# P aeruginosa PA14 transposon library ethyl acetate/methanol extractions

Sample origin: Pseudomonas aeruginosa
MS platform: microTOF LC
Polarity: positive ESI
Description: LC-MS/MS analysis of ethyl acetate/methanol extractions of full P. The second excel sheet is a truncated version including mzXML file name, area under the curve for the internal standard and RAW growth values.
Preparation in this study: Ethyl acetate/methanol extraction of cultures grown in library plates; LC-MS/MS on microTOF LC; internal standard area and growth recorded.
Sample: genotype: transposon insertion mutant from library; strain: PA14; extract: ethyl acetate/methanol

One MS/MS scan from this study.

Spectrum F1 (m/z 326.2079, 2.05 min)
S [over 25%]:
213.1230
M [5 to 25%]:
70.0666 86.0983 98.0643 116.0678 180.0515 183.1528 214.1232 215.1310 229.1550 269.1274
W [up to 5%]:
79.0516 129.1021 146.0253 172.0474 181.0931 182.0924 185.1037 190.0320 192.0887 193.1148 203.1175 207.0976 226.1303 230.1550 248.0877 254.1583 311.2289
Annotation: Ion C16H28N3O4+, likely [M+H]+ of C16H27N3O4; structure open.
Possible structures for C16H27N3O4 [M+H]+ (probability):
  31% Ile-Pro-Pro, CCC(C)C(N)C(=O)N1CCCC1C(=O)N1CCCC1C(=O)O
  26% Leu-Pro-Pro, CC(C)CC(N)C(=O)N1CCCC1C(=O)N1CCCC1C(=O)O
  43% none of these
Fragment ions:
  70.0666 = C4H8N+
  213.1230 = C10H17N2O3+
  214.1232 = C14H16NO+
  229.1550 = C11H21N2O3+
